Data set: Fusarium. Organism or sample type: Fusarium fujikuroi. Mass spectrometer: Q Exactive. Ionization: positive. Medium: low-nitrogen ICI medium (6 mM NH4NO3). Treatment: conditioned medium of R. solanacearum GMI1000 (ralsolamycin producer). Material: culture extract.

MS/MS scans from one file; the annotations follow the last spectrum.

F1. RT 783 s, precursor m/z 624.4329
>15%: 369.275 [C20H37N2O4+] / 351.264 [C20H35N2O3+] / 252.196 [C15H26NO2+] / 161.092 [C6H13N2O3+] / 86.097 [C5H12N+] / 72.082 [C4H10N+] | <15%: 483.357 / 482.361 / 464.352 / 412.320 / 412.280 / 370.278 / 365.279 / 355.263 / 352.267 / 324.274 / 323.269 / 270.205 / 269.221 / 229.155 [C11H21N2O3+] / 224.201 [C14H26NO+] / 213.160 [C11H21N2O2+] / 185.165 [C10H21N2O+] / 185.129 [C9H17N2O2+] / 157.134 [C8H17N2O+] / 144.102 / 112.076 [C6H10NO+] / 73.085
F2. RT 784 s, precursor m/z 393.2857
>15%: 377.263 / 376.260 [C21H34N3O3+ (NH3 lost)] / 149.024 [C8H5O3+] | <15%: 378.265 / 150.027 / 115.076 [C6H11O2+] / 71.087 [C5H11+]
F3. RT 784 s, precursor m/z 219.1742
>15%: 219.175 [C15H23O+ precursor] / 205.159 [C14H21O+ (CH2 lost)] | <15%: 206.163 / 203.180 / 203.143 [C14H19O+ (CH4 lost)] / 175.148 / 163.149 / 161.133 / 161.096 [C11H13O+ (C4H10 lost)] / 160.076 / 159.117 [C12H15+ (C3H8O lost)] / 154.936 / 153.937 / 147.117 [C11H15+ (C4H8O lost)] / 135.117 [C10H15+ (C5H8O lost)] / 133.101 [C10H13+ (C5H10O lost)] / 121.102 [C9H13+ (C6H10O lost)] / 121.065 / 121.029 / 119.086 [C9H11+ (C6H12O lost)] / 109.102 [C8H13+ (C7H10O lost)] / 105.071 [C8H9+ (C7H14O lost)] / 101.060 / 99.045 / 95.086 [C7H11+ (C8H12O lost)] / 73.066 [C4H9O+ (C11H14 lost)] / 57.071 [C4H9+ (C11H14O lost)] / 57.034
F4. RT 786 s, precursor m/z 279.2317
>15%: 279.232 [C18H31O2+ precursor] / 219.175 [C15H23O+ (C3H8O lost)] / 149.024 / 137.133 [C10H17+ (C8H14O2 lost)] / 135.117 [C10H15+ (C8H16O2 lost)] / 135.081 / 123.117 [C9H15+ (C9H16O2 lost)] / 121.102 [C9H13+ (C9H18O2 lost)] / 109.102 [C8H13+ (C10H18O2 lost)] / 95.086 [C7H11+ (C11H20O2 lost)] / 93.071 [C7H9+ (C11H22O2 lost)] / 83.050 [C5H7O+ (C13H24O lost)] / 81.071 [C6H9+ (C12H22O2 lost)] / 71.087 [C5H11+] / 69.071 [C5H9+] / 67.055 [C5H7+] | <15%: 211.096 / 173.133 / 163.112 [C11H15O+ (C7H16O lost)] / 159.117 / 149.133 [C11H17+ (C7H14O2 lost)] / 125.060 [C7H9O2+ (C11H22 lost)] / 107.086 [C8H11+ (C10H20O2 lost)] / 105.071 [C8H9+ (C10H22O2 lost)] / 99.081 [C6H11O+ (C12H20O lost)] / 96.090 / 83.086 [C6H11+ (C12H20O2 lost)] / 57.071
F5. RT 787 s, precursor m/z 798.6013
>15%: 796.377 / 658.588 / 657.584 [C43H77O4+ (C2H8NO4P lost)] / 109.101 [C8H13+] / 95.086 [C7H11+] / 93.071 [C7H9+] / 85.102 [C6H13+] / 83.087 [C6H11+] / 81.071 [C6H9+] / 71.087 [C5H11+] / 57.071
F6. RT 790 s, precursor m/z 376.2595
>15%: 376.259 [C21H34N3O3+ precursor] / 119.086 [C9H11+] | <15%: 358.248 [C21H32N3O2+ (H2O lost)] / 318.150 / 303.189 / 302.187 [C17H24N3O2+ (C4H10O lost)] / 293.186 [C16H25N2O3+ (C5H9N lost)] / 292.203 [C16H26N3O2+ (C5H8O lost)] / 209.130 [C11H17N2O2+ (C10H17NO lost)] / 183.102 [C10H15O3+ (C11H19N3 lost)] / 177.091 [C11H13O2+ (C10H21N3O lost)] / 120.089 / 115.076 [C6H11O2+] / 109.102 [C8H13+] / 105.071 [C8H9+] / 101.060 [C5H9O2+] / 95.086 [C7H11+] / 71.086 [C5H11+] / 69.071 [C5H9+]
F7. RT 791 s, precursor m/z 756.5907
>15%: 390.277 [C20H41NO4P+] / 368.324 / 367.321 [C23H43O3+] / 173.096 [C12H13O+] / 135.081 / 97.102 [C7H13+] / 95.086 [C7H11+] / 83.086 [C6H11+] / 81.071 [C6H9+] / 69.071 [C5H9+] | <15%: 457.237 / 339.291 [C21H39O3+] / 325.181 [C21H25O3+] / 292.300 [C20H38N+] / 209.118 [C12H17O3+] / 191.107 [C12H15O2+] / 135.117 [C10H15+] / 123.117 [C9H15+] / 121.102 [C9H13+] / 111.117 [C8H15+] / 109.102 [C8H13+] / 107.086 [C8H11+] / 97.066 [C6H9O+] / 93.071 [C7H9+] / 85.102 [C6H13+] / 71.087 [C5H11+] / 67.055 [C5H7+] / 57.071 [C4H9+]
F8. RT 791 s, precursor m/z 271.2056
>15%: 271.206 [C19H27O+ precursor] / 254.198 / 253.195 [C19H25+ (H2O lost)] / 243.174 [C17H23O+ (C2H4 lost)] / 147.117 [C11H15+ (C8H12O lost)] / 119.086 [C9H11+ (C10H16O lost)] / 109.102 [C8H13+ (C11H14O lost)] | <15%: 243.211 [C18H27+ (CO lost)] / 241.195 [C18H25+ (CH2O lost)] / 229.159 [C16H21O+ (C3H6 lost)] / 227.180 [C17H23+ (C2H4O lost)] / 225.164 [C17H21+ (C2H6O lost)] / 211.148 [C16H19+ (C3H8O lost)] / 197.133 [C15H17+ (C4H10O lost)] / 175.112 [C12H15O+ (C7H12 lost)] / 173.133 [C13H17+ (C6H10O lost)] / 171.117 [C13H15+ (C6H12O lost)] / 169.101 [C13H13+ (C6H14O lost)] / 161.133 [C12H17+ (C7H10O lost)] / 159.117 [C12H15+ (C7H12O lost)] / 147.081 [C10H11O+ (C9H16 lost)] / 145.102 [C11H13+ (C8H14O lost)] / 121.102 [C9H13+ (C10H14O lost)] / 105.071 [C8H9+ (C11H18O lost)] / 95.086 [C7H11+ (C12H16O lost)] / 93.071 [C7H9+ (C12H18O lost)] / 90.056 / 81.071 [C6H9+ (C13H18O lost)]
F9. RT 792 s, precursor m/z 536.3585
>15%: 281.175 [C16H25O4+] / 280.199 / 279.196 [C17H27O3+] / 209.118 [C12H17O3+] / 135.081 | <15%: 426.798 / 381.801 / 357.279 [C24H37O2+ (C6H13NO5 lost)] / 299.306 / 282.279 [C18H36NO+] / 282.178 / 281.295 / 263.164 / 210.121 / 191.107 [C12H15O2+] / 173.096 [C12H13O+] / 161.096 [C11H13O+] / 145.123 [C8H17O2+] / 136.084 / 73.066 [C4H9O+] / 71.087 [C5H11+]
F10. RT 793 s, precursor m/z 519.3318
>15%: 279.196 [C17H27O3+] / 209.117 [C12H17O3+] / 173.096 [C12H13O+] / 135.081 / 105.071 [C8H9+] | <15%: 357.279 [C24H37O2+ (C6H10O5 lost)] / 281.175 [C16H25O4+] / 280.199 / 210.121 / 191.107 [C12H15O2+] / 161.096 [C11H13O+] / 145.123 [C8H17O2+] / 136.084 / 133.087 / 89.061 / 73.066 [C4H9O+] / 71.087 [C5H11+]
F11. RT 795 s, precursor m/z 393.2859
>15%: 377.262 / 376.259 [C21H34N3O3+ (NH3 lost)] / 149.024 [C8H5O3+] | <15%: 150.027 / 105.071 [C8H9+] / 79.022 / 71.087 [C5H11+]
F12. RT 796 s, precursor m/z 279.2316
>15%: 279.232 [C18H31O2+ precursor] / 219.175 [C15H23O+ (C3H8O lost)] / 149.023 / 137.133 [C10H17+ (C8H14O2 lost)] / 135.081 / 123.117 [C9H15+ (C9H16O2 lost)] / 109.102 [C8H13+ (C10H18O2 lost)] / 95.086 [C7H11+ (C11H20O2 lost)] / 81.071 [C6H9+ (C12H22O2 lost)] / 71.087 [C5H11+] / 69.071 [C5H9+] / 67.055 [C5H7+] | <15%: 261.185 / 173.132 / 163.112 [C11H15O+ (C7H16O lost)] / 161.133 [C12H17+ (C6H14O2 lost)] / 147.117 [C11H15+ (C7H16O2 lost)] / 135.117 [C10H15+ (C8H16O2 lost)] / 133.102 [C10H13+ (C8H18O2 lost)] / 121.102 [C9H13+ (C9H18O2 lost)] / 119.086 [C9H11+ (C9H20O2 lost)] / 107.086 [C8H11+ (C10H20O2 lost)] / 105.071 [C8H9+ (C10H22O2 lost)] / 97.102 [C7H13+ (C11H18O2 lost)] / 93.071 [C7H9+ (C11H22O2 lost)] / 83.086 [C6H11+ (C12H20O2 lost)] / 73.066 [C4H9O+] / 57.071
F13. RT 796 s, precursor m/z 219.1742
>15%: 219.175 [C15H23O+ precursor] / 205.159 [C14H21O+ (CH2 lost)] | <15%: 206.162 / 203.180 / 203.144 [C14H19O+ (CH4 lost)] / 177.127 / 161.133 [C12H17+ (C3H6O lost)] / 160.120 / 160.076 / 159.117 [C12H15+ (C3H8O lost)] / 154.936 / 153.937 / 147.117 [C11H15+ (C4H8O lost)] / 135.117 [C10H15+ (C5H8O lost)] / 133.102 [C10H13+ (C5H10O lost)] / 123.118 / 121.065 / 121.029 / 119.086 [C9H11+ (C6H12O lost)] / 116.972 / 109.102 / 107.086 [C8H11+ (C7H12O lost)] / 105.070 [C8H9+ (C7H14O lost)] / 101.060 / 99.045 / 95.086 / 81.071 / 73.066 [C4H9O+ (C11H14 lost)]
F14. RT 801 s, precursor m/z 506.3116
>15%: 367.321 / 279.196 [C17H27O3+] / 135.081 / 117.055 [C5H9O3+] | <15%: 357.279 / 280.199 / 251.128 [C14H19O4+] / 209.117 [C12H17O3+] / 191.107 / 173.096 [C12H13O+] / 161.096 / 145.123 / 130.160 / 118.058 / 115.076 [C6H11O2+] / 101.060 / 71.087 [C5H11+] / 57.035 [C3H5O+]
F15. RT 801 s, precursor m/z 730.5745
>15%: 368.324 / 367.321 [C23H43O3+] / 340.292 / 339.290 [C21H39O3+] / 135.117 [C10H15+] / 121.102 [C9H13+] / 109.102 [C8H13+] / 97.102 [C7H13+] / 95.086 [C7H11+] / 89.061 / 85.102 [C6H13+] / 83.086 [C6H11+] / 81.071 [C6H9+] / 71.087 [C5H11+] / 69.071 [C5H9+] / 57.071 [C4H9+] | <15%: 392.292 [C20H43NO4P+] / 364.261 [C18H39NO4P+] / 307.300 [C21H39O+] / 294.317 [C20H40N+] / 266.284 [C18H36N+] / 149.133 [C11H17+] / 111.118 [C8H15+] / 97.066 [C6H9O+] / 93.071 [C7H9+] / 79.055 [C6H7+] / 69.035 [C4H5O+] / 67.055 [C5H7+]
F16. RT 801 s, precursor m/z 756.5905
>15%: 390.277 [C20H41NO4P+] / 368.324 / 367.321 [C23H43O3+] / 109.102 [C8H13+] / 97.102 [C7H13+] / 95.086 [C7H11+] / 83.086 [C6H11+] / 81.071 [C6H9+] / 69.071 [C5H9+] | <15%: 339.289 [C21H39O3+] / 293.281 / 292.300 [C20H38N+] / 149.133 [C11H17+] / 135.117 [C10H15+] / 135.081 / 123.117 [C9H15+] / 121.102 [C9H13+] / 111.117 [C8H15+] / 107.086 [C8H11+] / 97.066 [C6H9O+] / 93.071 [C7H9+] / 85.102 [C6H13+] / 79.055 [C6H7+] / 71.087 [C5H11+] / 69.035 [C4H5O+] / 67.055 [C5H7+] / 57.071 [C4H9+] / 57.035
F17. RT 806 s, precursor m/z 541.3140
>15%: 541.314 [C30H46NaO7+ precursor] / 115.076 [C6H11O2+] | <15%: 487.342 / 470.334 / 469.331 / 445.331 / 428.325 / 427.321 / 356.268 / 355.263 / 338.256 / 337.253 / 319.244 [C24H31+] / 227.083 / 209.133 / 173.097 / 161.107 / 135.081 / 133.087 / 123.117 / 117.055 [C5H9O3+] / 116.079 / 105.071 [C8H9+] / 101.060 [C5H9O2+] / 100.113 / 89.061 / 85.102 / 73.066 [C4H9O+]
F18. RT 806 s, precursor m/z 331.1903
>15%: 331.190 [C20H27O4+ precursor] / 315.196 / 313.180 [C20H25O3+ (H2O lost)] / 304.199 / 303.196 [C19H27O3+ (CO lost)] / 287.164 [C18H23O3+ (C2H4O lost)] / 286.188 / 285.185 [C19H25O2+ (CH2O2 lost)] / 267.174 [C19H23O+ (CH2O2 + H2O lost)] / 258.193 / 257.190 [C18H25O+ (C2H2O3 lost)] / 242.198 / 241.195 [C18H25+ (C2H2O4 lost)] / 240.183 / 239.179 [C18H23+ (C2H4O4 lost)] / 165.091 [C10H13O2+ (C10H14O2 lost)] / 153.091 [C9H13O2+ (C11H14O2 lost)] / 147.117 [C11H15+ (C9H12O4 lost)] / 133.102 [C10H13+ (C10H14O4 lost)] / 121.102 [C9H13+] / 109.102 [C8H13+] / 107.086 [C8H11+] / 95.086 [C7H11+] / 93.071 [C7H9+] / 81.071 [C6H9+] | <15%: 314.184 / 175.112 [C12H15O+ (C8H12O3 lost)] / 119.086 [C9H11+]
F19. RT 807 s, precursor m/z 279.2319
>15%: 279.232 [C18H31O2+ precursor] / 219.175 [C15H23O+ (C3H8O lost)] / 137.133 [C10H17+ (C8H14O2 lost)] / 135.117 [C10H15+ (C8H16O2 lost)] / 135.081 / 123.117 [C9H15+ (C9H16O2 lost)] / 109.102 [C8H13+ (C10H18O2 lost)] / 95.086 [C7H11+ (C11H20O2 lost)] / 81.071 [C6H9+ (C12H22O2 lost)] / 67.055 [C5H7+] | <15%: 195.138 [C12H19O2+ (C6H12 lost)] / 177.128 [C12H17O+ (C6H14O lost)] / 173.133 / 163.112 [C11H15O+ (C7H16O lost)] / 161.133 [C12H17+ (C6H14O2 lost)] / 159.117 / 151.148 [C11H19+ (C7H12O2 lost)] / 149.133 [C11H17+ (C7H14O2 lost)] / 149.024 / 121.102 [C9H13+ (C9H18O2 lost)] / 107.086 [C8H11+ (C10H20O2 lost)] / 105.071 [C8H9+ (C10H22O2 lost)] / 96.090 / 93.071 [C7H9+ (C11H22O2 lost)] / 83.086 [C6H11+ (C12H20O2 lost)] / 82.074 / 71.087 [C5H11+] / 69.071 [C5H9+]
F20. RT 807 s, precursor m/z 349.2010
>15%: 332.194 / 331.191 [C20H27O4+ (H2O lost)] / 313.180 [C20H25O3+ (2 H2O lost)] / 304.199 / 303.196 [C19H27O3+ (CH2O2 lost)] / 285.185 [C19H25O2+ (CH2O2 + H2O lost)] / 257.190 [C18H25O+ (C2H4O4 lost)] / 241.195 [C18H25+ (C2H4O5 lost)] / 239.179 [C18H23+ (C2H6O5 lost)] / 165.091 [C10H13O2+ (C10H16O3 lost)] / 153.091 [C9H13O2+ (C11H16O3 lost)] / 121.102 [C9H13+] / 101.060 [C5H9O2+] | <15%: 314.183 / 287.165 [C18H23O3+ (C2H6O2 lost)] / 286.188 / 267.174 [C19H23O+ (CH6O4 lost)] / 258.194 / 242.199 / 175.112 [C12H15O+ (C8H14O4 lost)] / 166.094 / 147.117 [C11H15+] / 133.102 [C10H13+] / 109.102 [C8H13+] / 107.086 [C8H11+] / 105.070 [C8H9+] / 93.071 [C7H9+] / 81.071 [C6H9+]
F21. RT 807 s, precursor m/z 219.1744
>15%: 219.175 [C15H23O+ precursor] / 205.159 [C14H21O+ (CH2 lost)] | <15%: 206.163 / 203.180 / 203.143 [C14H19O+ (CH4 lost)] / 180.066 / 177.128 [C12H17O+ (C3H6 lost)] / 161.133 [C12H17+ (C3H6O lost)] / 161.096 [C11H13O+ (C4H10 lost)] / 160.076 / 159.117 [C12H15+ (C3H8O lost)] / 154.936 / 153.937 / 147.117 [C11H15+ (C4H8O lost)] / 135.117 [C10H15+ (C5H8O lost)] / 133.102 [C10H13+ (C5H10O lost)] / 121.102 [C9H13+ (C6H10O lost)] / 121.066 / 121.029 / 119.086 [C9H11+ (C6H12O lost)] / 113.060 / 109.102 / 105.070 [C8H9+ (C7H14O lost)] / 101.060 / 95.086 / 90.056 / 73.066 [C4H9O+ (C11H14 lost)] / 57.071 [C4H9+ (C11H14O lost)]
F22. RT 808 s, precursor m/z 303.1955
>15%: 303.196 [C19H27O3+ precursor] / 285.185 [C19H25O2+ (H2O lost)] / 261.124 / 245.154 [C16H21O2+ (C3H6O lost)] / 239.180 [C18H23+ (CH2O2 + H2O lost)] / 205.123 [C13H17O2+ (C6H10O lost)] / 173.096 [C12H13O+ (C7H14O2 lost)] / 165.091 [C10H13O2+ (C9H14O lost)] / 153.091 [C9H13O2+ (C10H14O lost)] / 145.102 [C11H13+ (C8H14O3 lost)] / 139.076 [C8H11O2+ (C11H16O lost)] / 121.102 [C9H13+ (C10H14O3 lost)] / 105.071 [C8H9+ (C11H18O3 lost)] / 93.071 [C7H9+] | <15%: 267.174 [C19H23O+ (2 H2O lost)] / 257.190 [C18H25O+ (CH2O2 lost)] / 201.091 [C13H13O2+ (C6H14O lost)] / 191.107 [C12H15O2+ (C7H12O lost)] / 166.094 / 154.094 / 140.079 / 135.081 / 120.081 / 111.081 [C7H11O+ (C12H16O2 lost)] / 107.086 [C8H11+ (C11H16O3 lost)] / 101.061 [C5H9O2+] / 97.102 [C7H13+] / 79.055 [C6H7+]

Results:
F1 (624.4329): The ion is C32H58N5O7+. Another ion of the same compound would help confirm this.
F2 (393.2857): Best ion formula, uncertain: C21H37N4O3+.
Candidates for C21H33N3O3 [M+NH4]+, with the chance of each: CC(C)(C)C(=O)Nc1cc(NC(=O)C(C)(C)C)cc(NC(=O)C(C)(C)C)c1, p=0.25; not listed, p=0.75
F3 (219.1742): The ion is C15H23O+.
Candidates for C15H24O2 [M+H-H2O]+, with the chance of each: 2,6-di-tert-butyl-4-methoxyphenol, COc1cc(C(C)(C)C)c(O)c(C(C)(C)C)c1, p=0.12; 3,5-Di-tert-butyl-4-hydroxybenzyl alcohol, CC(C)(C)c1cc(CO)cc(C(C)(C)C)c1O, p=0.10; not listed, p=0.78
F4 (279.2317): The ion is C18H31O2+. Class: Fatty Acyls.
F5 (798.6013): PE 40:3, C45H84NO8P, [M+H]+; phosphatidylethanolamine by its class-specific fragments.
F6 (376.2595): The ion is C21H34N3O3+.
F7 (756.5907): Ion C43H83NO7P+, likely [M+H]+ of C43H82NO7P; structure open. Class: Glycerophospholipids.
F8 (271.2056): The ion is C19H27O+.
F9 (536.3585): Ion C30H50NO7+, likely [M+NH4]+ of C30H46O7; structure open.
F10 (519.3318): The ion is C30H47O7+. Another ion of the same compound would help confirm this.
F11 (393.2859): Best ion formula, uncertain: C21H37N4O3+.
Candidates for C21H33N3O3 [M+NH4]+, with the chance of each: CC(C)(C)C(=O)Nc1cc(NC(=O)C(C)(C)C)cc(NC(=O)C(C)(C)C)c1, p=0.25; not listed, p=0.75
F12 (279.2316): The ion is C18H31O2+. Class: Fatty Acyls.
F13 (219.1742): The ion is C15H23O+.
Candidates for C15H24O2 [M+H-H2O]+, with the chance of each: 2,6-di-tert-butyl-4-methoxyphenol, COc1cc(C(C)(C)C)c(O)c(C(C)(C)C)c1, p=0.12; 3,5-Di-tert-butyl-4-hydroxybenzyl alcohol, CC(C)(C)c1cc(CO)cc(C(C)(C)C)c1O, p=0.10; not listed, p=0.78
F14 (506.3116): Ion C28H44NO7+, likely [M+NH4]+ of C28H40O7; structure open.
F15 (730.5745): The ion is C41H81NO7P+.
F16 (756.5905): Ion C43H83NO7P+, likely [M+H]+ of C43H82NO7P; structure open.
F17 (541.3140): Ion C30H46NaO7+, likely [M+Na]+ of C30H46O7; structure open. Class: Benzene and substituted derivatives. Another ion of the same compound would help confirm this.
F18 (331.1903): The ion is C20H27O4+.
F19 (279.2319): The ion is C18H31O2+. Class: Fatty Acyls.
F20 (349.2010): Ion C20H29O5+, likely [M+H]+ of C20H28O5; structure open.
Candidates for C20H28O5 [M+H]+, with the chance of each: Gibberellin A53, C=C1CC23CC1(O)CCC2C1(C)CCCC(C)(C(=O)O)C1C3C(=O)O, p=0.09; C=C1CC23CC1CCC2C1(CO)CCCC(C)(C(=O)O)C1C3C(=O)O, p=0.07; C=C1CC2(C=O)CC1CCC2C1(C)CCCC(C)(C(=O)O)C1C(=O)O, p=0.03; not listed, p=0.81
F21 (219.1744): The ion is C15H23O+.
Candidates for C15H24O2 [M+H-H2O]+, with the chance of each: 2,6-di-tert-butyl-4-methoxyphenol, COc1cc(C(C)(C)C)c(O)c(C(C)(C)C)c1, p=0.12; 3,5-Di-tert-butyl-4-hydroxybenzyl alcohol, CC(C)(C)c1cc(CO)cc(C(C)(C)C)c1O, p=0.10; not listed, p=0.78
F22 (303.1955): Level 4: C19H27O3+. Possibly an in-source product of F18.
